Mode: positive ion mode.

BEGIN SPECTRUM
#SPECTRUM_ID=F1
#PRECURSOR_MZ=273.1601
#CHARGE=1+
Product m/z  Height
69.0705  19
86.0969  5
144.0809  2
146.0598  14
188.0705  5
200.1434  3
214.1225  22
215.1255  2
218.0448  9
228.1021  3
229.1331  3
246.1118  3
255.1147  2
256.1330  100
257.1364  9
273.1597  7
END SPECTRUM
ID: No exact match. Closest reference: Tryptophan butyl ester, CCCCOC(=O)C(N)Cc1c[nH]c2ccccc12 ([M+H]+ 261.1598), shifted by +12.0000 (+C). Formula C16H20N2O2, [M+H]+. The scaffold is a hypothesis. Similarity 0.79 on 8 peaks. tR 8.5 min.
Peaks: 69.0705 C5H9+; 144.0809 C10H10N+; 146.0598 C9H8NO+; 188.0705 C11H10NO2+; 214.1225 C14H16NO+; 256.1330 C16H18NO2+; 273.1597 C16H21N2O2+ (precursor)

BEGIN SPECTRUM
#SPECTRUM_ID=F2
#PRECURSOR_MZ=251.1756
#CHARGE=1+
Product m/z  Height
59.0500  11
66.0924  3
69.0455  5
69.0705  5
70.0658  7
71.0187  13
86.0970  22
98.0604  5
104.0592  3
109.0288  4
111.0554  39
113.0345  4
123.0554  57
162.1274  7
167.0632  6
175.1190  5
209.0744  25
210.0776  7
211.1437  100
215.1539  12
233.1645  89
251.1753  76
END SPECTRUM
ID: Ion formula C14H23N2O2+; adduct and structure open. tR 8.5 min.
Chance of each structure for C14H22N2O2 [M+H]+: N-(3-hydroxy-2-pyridinyl)nonanamide, CCCCCCCCC(=O)Nc1ncccc1O: 0.20; something else: 0.80
Peaks: 59.0500 C3H7O+; 69.0455 C3H5N2+; 69.0705 C5H9+; 70.0658 C4H8N+; 86.0970 C5H12N+; 98.0604 C5H8NO+; 111.0554 C5H7N2O+; 113.0345 C4H5N2O2+; 123.0554 C6H7N2O+; 162.1274 C11H16N+; 211.1437 C11H19N2O2+; 215.1539 C14H19N2+; 233.1645 C14H21N2O+; 251.1753 C14H23N2O2+ (precursor)

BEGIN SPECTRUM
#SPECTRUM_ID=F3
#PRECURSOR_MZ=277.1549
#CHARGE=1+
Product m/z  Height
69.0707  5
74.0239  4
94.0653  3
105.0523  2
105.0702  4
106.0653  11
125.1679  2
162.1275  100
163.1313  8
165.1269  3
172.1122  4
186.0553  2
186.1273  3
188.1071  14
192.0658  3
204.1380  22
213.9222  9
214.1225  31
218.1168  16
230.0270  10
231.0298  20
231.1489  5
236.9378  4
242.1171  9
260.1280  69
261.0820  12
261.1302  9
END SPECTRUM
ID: Likely formula C15H20N2O3 ([M+H]+, ion C15H21N2O3+). tR 8.5 min.
Peaks: 69.0707 C5H9+; 74.0239 C2H4NO2+; 105.0702 C8H9+; 106.0653 C7H8N+; 162.1275 C11H16N+; 172.1122 C12H14N+; 188.1071 C12H14NO+; 204.1380 C13H18NO+; 214.1225 C14H16NO+; 218.1168 C13H16NO2+; 231.1489 C14H19N2O+; 242.1171 C15H16NO2+; 260.1280 C15H18NO3+

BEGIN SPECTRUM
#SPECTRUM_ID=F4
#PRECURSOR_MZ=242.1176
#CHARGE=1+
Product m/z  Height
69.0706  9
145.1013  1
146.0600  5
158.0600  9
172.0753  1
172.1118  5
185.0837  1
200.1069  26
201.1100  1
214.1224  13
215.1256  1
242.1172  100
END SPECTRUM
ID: Ion formula C15H16NO2+; adduct and structure open. tR 8.6 min.
Peaks: 69.0706 C5H9+; 146.0600 C9H8NO+; 158.0600 C10H8NO+; 172.0753 C11H10NO+; 172.1118 C12H14N+; 200.1069 C13H14NO+; 214.1224 C14H16NO+; 242.1172 C15H16NO2+ (precursor)

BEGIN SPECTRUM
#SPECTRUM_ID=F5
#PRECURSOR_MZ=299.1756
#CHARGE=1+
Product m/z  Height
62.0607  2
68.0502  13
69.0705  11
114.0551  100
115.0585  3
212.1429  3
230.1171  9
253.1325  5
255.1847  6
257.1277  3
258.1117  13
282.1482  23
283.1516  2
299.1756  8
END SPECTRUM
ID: Best ion formula, uncertain: C18H23N2O2+. tR 8.7 min.
Peaks: 68.0502 C4H6N+; 69.0705 C5H9+; 114.0551 C5H8NO2+; 230.1171 C14H16NO2+; 253.1325 C16H17N2O+; 255.1847 C17H23N2+; 282.1482 C18H20NO2+; 299.1756 C18H23N2O2+ (precursor)

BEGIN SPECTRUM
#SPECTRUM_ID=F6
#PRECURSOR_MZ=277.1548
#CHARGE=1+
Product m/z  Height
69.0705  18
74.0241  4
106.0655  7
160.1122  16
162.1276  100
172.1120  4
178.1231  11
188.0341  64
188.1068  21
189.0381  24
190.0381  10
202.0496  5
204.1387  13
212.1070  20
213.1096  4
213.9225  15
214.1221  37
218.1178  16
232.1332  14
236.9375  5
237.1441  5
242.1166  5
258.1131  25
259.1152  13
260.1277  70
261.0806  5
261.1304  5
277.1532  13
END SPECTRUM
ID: Likely formula C15H20N2O3 ([M+H]+, ion C15H21N2O3+). tR 8.7 min.
Peaks: 69.0705 C5H9+; 74.0241 C2H4NO2+; 106.0655 C7H8N+; 160.1122 C11H14N+; 162.1276 C11H16N+; 172.1120 C12H14N+; 178.1231 C11H16NO+; 188.1068 C12H14NO+; 204.1387 C13H18NO+; 212.1070 C14H14NO+; 214.1221 C14H16NO+; 218.1178 C13H16NO2+; 232.1332 C14H18NO2+; 242.1166 C15H16NO2+; 260.1277 C15H18NO3+; 277.1532 C15H21N2O3+ (precursor)

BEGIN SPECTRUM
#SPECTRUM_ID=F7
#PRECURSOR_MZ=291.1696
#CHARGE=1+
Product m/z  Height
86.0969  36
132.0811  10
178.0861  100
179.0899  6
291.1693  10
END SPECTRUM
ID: Likely formula C16H22N2O3 ([M+H]+, ion C16H23N2O3+). tR 8.8 min.
Chance of each structure for C16H22N2O3 [M+H]+: CCC(C)C(N)C(=O)N1Cc2ccccc2CC1C(=O)O: 0.17; CC(C)CC(N)C(=O)N1Cc2ccccc2CC1C(=O)O: 0.12; something else: 0.71
Peaks: 86.0969 C5H12N+; 132.0811 C9H10N+; 178.0861 C10H12NO2+; 291.1693 C16H23N2O3+ (precursor)

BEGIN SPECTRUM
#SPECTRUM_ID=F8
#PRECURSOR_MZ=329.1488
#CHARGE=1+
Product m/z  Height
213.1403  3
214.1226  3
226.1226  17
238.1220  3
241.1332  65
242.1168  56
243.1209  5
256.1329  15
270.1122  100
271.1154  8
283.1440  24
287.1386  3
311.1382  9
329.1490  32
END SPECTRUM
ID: Likely formula C18H20N2O4 ([M+H]+, ion C18H21N2O4+). tR 8.8 min.
Peaks: 226.1226 C15H16NO+; 241.1332 C15H17N2O+; 242.1168 C15H16NO2+; 256.1329 C16H18NO2+; 270.1122 C16H16NO3+; 283.1440 C17H19N2O2+; 311.1382 C18H19N2O3+; 329.1490 C18H21N2O4+ (precursor)

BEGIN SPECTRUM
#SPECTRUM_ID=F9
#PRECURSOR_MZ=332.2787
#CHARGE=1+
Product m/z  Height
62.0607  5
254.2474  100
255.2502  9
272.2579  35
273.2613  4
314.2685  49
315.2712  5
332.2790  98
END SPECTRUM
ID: Likely formula C18H37NO4 ([M+H]+, ion C18H38NO4+). tR 8.8 min.
Peaks: 62.0607 C2H8NO+; 254.2474 C16H32NO+; 272.2579 C16H34NO2+; 314.2685 C18H36NO3+; 332.2790 C18H38NO4+ (precursor)

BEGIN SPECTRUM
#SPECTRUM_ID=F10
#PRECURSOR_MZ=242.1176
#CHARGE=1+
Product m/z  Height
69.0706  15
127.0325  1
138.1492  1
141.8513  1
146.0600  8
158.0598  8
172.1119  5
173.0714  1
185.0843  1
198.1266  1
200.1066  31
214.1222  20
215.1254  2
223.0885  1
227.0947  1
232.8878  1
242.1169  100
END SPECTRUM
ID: Ion formula C15H16NO2+; adduct and structure open. tR 8.8 min.
Peaks: 69.0706 C5H9+; 146.0600 C9H8NO+; 158.0598 C10H8NO+; 172.1119 C12H14N+; 200.1066 C13H14NO+; 214.1222 C14H16NO+; 242.1169 C15H16NO2+ (precursor)

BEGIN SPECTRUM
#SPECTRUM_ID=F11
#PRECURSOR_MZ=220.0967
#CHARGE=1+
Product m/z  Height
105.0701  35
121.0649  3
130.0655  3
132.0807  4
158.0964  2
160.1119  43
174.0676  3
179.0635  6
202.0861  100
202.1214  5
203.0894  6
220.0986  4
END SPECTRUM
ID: Ion formula C12H14NO3+; adduct and structure open. tR 8.9 min.
Peaks: 105.0701 C8H9+; 132.0807 C9H10N+; 202.0861 C12H12NO2+; 220.0986 C12H14NO3+ (precursor)

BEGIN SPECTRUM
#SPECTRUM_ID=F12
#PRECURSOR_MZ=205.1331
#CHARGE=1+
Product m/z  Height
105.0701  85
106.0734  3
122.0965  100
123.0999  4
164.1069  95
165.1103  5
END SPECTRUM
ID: Ion formula C12H17N2O+; adduct and structure open. tR 8.9 min.
Peaks: 105.0701 C8H9+; 122.0965 C8H12N+; 164.1069 C10H14NO+

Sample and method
The study covers: Maribacter ulvicola strain DSM 15366, Algoriphagus sp. PR1, Zobellia uliginosa, Labrenzia sp. 011
Sample: medium: marine broth; extract: SPE with methanol steps (20, 50, 100%)
Dataset: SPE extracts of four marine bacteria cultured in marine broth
Tags: Marine bacteria
